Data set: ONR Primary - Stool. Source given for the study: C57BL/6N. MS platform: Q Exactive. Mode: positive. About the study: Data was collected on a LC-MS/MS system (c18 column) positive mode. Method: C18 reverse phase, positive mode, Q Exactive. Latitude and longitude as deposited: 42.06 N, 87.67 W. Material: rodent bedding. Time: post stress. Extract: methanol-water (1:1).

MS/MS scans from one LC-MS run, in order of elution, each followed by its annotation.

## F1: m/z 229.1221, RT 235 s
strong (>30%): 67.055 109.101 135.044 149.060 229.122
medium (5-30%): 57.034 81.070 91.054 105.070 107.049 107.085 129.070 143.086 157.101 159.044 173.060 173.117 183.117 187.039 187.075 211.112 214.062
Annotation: Fragment formulas: 149.060 C9H9O2+, 135.044 C8H7O2+, 109.101 C8H13+. The ion is C15H17O2+. Confidence 0.99.

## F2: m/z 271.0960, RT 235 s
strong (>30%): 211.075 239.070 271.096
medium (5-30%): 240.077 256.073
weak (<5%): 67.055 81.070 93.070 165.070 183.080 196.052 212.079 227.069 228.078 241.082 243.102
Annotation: Main product ions: 243.102 C15H15O3+, 239.070 C15H11O3+, 211.075 C14H11O2+. Ion C16H15O4+, likely [M+H]+ of C16H14O4; structure open. Confidence 0.92.
Ranked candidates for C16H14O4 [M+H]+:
  COc1cc(O)c2c(ccc3cc(OC)c(O)cc32)c1 (in silico): 0.07
  3,5-dimethoxy-2,7-phenanthrenediol, COc1cc2c(ccc3cc(O)cc(OC)c32)cc1O: 0.06
  COc1cc(O)c2c(ccc3cc(O)c(OC)cc32)c1 (in silico): 0.03
  other: 0.84

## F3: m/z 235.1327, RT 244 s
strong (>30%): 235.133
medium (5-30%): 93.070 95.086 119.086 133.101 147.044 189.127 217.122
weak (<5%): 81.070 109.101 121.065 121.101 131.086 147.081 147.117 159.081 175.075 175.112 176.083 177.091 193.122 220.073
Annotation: Fragment formulas: 217.122 C14H17O2+, 133.101 C10H13+, 119.086 C9H11+. The ion is C14H19O3+. Confidence 0.99.

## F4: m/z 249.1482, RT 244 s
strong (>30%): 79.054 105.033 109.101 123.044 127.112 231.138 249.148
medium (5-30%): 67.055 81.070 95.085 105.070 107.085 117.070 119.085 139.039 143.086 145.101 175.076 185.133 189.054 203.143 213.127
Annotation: The ion is C15H21O3+. Confidence 1.00.

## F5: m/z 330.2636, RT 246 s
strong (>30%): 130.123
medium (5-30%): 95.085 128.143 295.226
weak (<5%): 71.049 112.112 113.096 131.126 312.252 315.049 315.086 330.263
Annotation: Fragment formulas: 295.226 C18H31O3+, 130.123 C7H16NO+, 128.143 C8H18N+, 95.085 C7H11+. The ion is C18H36NO4+. Confidence 0.99.

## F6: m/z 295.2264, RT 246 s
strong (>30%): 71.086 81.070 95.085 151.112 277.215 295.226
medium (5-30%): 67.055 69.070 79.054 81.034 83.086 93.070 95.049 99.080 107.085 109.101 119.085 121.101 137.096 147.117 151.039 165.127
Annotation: The ion is C18H31O3+. Confidence 1.00.

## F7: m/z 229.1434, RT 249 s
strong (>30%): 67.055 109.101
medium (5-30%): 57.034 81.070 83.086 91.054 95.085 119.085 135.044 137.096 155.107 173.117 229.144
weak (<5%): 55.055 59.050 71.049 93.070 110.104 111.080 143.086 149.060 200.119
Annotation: Ion C12H21O4+, likely [M+H]+ of C12H20O4; structure open. Confidence 0.95.

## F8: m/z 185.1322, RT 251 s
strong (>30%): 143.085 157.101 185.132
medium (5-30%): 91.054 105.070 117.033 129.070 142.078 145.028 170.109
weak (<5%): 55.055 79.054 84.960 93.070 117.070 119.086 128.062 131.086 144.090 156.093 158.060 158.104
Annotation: The ion is C14H17+. Confidence 0.99.

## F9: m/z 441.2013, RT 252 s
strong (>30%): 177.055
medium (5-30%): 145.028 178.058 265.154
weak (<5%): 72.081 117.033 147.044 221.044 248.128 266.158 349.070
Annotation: C24H28N2O6, seen as [M+H]+. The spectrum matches Diferuloyl putrescine, COc1cc(C=CC(=O)NCCCCNC(=O)C=Cc2ccc(O)c(OC)c2)ccc1O (MSI level 2).

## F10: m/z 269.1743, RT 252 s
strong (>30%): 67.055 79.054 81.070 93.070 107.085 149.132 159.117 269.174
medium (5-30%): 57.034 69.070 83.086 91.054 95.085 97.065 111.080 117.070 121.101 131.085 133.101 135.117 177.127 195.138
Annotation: Main product ions: 149.132 C11H17+, 107.085 C8H11+, 93.070 C7H9+, 81.070 C6H9+, 79.054 C6H7+, 67.055 C5H7+. The ion is C15H25O4+. Confidence 1.00.

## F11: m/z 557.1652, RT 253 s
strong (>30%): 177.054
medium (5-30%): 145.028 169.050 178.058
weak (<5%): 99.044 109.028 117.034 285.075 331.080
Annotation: The ion is C28H29O12+. Class: Cinnamic acids and derivatives. Confidence 0.91.

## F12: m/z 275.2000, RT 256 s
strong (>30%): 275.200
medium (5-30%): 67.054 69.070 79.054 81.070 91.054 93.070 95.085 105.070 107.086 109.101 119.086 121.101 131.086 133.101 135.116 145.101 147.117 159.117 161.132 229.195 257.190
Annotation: Fragments: 147.117 C11H15+, 133.101 C10H13+, 119.086 C9H11+, 105.070 C8H9+. The ion is C18H27O2+. Confidence 1.00.

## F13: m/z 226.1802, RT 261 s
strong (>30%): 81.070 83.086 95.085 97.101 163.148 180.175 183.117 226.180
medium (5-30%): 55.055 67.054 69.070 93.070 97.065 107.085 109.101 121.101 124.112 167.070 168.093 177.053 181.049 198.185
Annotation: The ion is C13H24NO2+. Confidence 1.00.

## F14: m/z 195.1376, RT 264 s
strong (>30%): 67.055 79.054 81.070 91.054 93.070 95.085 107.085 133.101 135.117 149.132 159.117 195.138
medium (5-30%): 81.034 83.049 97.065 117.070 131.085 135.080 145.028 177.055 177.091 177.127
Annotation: The ion is C12H19O2+. Confidence 1.00.

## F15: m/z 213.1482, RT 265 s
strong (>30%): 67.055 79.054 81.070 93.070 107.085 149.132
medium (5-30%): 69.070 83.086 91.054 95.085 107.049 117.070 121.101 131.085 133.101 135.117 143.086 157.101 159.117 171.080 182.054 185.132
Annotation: The ion is C12H21O3+. Confidence 1.00.

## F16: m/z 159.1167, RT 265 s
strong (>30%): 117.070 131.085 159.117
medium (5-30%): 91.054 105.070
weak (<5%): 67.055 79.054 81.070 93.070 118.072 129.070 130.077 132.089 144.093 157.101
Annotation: The ion is C12H15+. Confidence 1.00.

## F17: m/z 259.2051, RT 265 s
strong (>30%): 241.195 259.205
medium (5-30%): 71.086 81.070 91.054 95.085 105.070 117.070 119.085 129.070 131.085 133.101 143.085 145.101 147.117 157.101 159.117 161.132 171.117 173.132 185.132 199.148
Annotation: Assigned ions: 241.195 C18H25+, 145.101 C11H13+. The ion is C18H27O+. Confidence 1.00.

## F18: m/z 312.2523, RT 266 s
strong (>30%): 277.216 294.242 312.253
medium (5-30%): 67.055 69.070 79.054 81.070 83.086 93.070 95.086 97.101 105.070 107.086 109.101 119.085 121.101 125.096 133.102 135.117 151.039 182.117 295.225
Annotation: Main product ions: 294.242 C18H32NO2+, 277.216 C18H29O2+, 81.070 C6H9+. The ion is C18H34NO3+. Confidence 0.96.

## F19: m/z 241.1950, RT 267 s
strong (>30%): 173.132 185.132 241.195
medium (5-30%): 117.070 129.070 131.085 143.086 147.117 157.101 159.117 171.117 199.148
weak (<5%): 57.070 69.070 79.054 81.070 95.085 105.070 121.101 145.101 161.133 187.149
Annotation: The ion is C18H25+. Confidence 0.99.

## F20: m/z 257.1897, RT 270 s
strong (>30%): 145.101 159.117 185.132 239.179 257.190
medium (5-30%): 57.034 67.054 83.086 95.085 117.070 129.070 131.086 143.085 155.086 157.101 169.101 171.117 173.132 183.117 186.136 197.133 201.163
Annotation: The ion is C18H25O+. Confidence 1.00.

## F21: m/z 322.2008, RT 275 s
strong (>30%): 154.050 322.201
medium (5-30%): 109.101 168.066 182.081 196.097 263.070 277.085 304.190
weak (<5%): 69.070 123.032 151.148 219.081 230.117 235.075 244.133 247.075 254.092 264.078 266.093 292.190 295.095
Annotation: Fragment formulas: 304.190 C18H26NO3+, 196.097 C10H14NO3+, 182.081 C9H12NO3+, 168.066 C8H10NO3+, 154.050 C7H8NO3+, 109.101 C8H13+. The ion is C18H28NO4+. Confidence 0.99.
Ranked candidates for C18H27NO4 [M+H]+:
  CCC1Oc2ccn(OC)c(=O)c2C2C(C)CC(C)C(O)C12C: 0.07
  CCC(C)(O)C1CCCCC1COc1cncc(OC)c1C=O: 0.03
  other: 0.90

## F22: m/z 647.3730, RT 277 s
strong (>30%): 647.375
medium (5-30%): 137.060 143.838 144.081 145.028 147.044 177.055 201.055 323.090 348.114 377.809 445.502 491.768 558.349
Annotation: No annotation.

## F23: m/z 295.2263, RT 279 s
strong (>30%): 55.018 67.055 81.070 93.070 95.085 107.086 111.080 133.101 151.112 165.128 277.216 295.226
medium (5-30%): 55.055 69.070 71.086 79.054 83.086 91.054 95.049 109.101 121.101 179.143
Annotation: The ion is C18H31O3+. Confidence 1.00.

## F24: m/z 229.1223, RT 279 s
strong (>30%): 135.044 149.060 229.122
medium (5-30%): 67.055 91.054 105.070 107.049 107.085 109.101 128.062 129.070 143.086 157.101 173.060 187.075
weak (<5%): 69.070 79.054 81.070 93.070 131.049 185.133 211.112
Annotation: The ion is C15H17O2+. Confidence 0.99.

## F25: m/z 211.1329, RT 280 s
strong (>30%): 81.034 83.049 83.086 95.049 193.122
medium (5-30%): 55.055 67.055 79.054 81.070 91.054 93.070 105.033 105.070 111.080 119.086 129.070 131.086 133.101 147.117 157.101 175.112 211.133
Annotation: Assigned ions: 193.122 C12H17O2+, 95.049 C6H7O+, 83.086 C6H11+, 81.034 C5H5O+. The ion is C12H19O3+. Confidence 1.00.
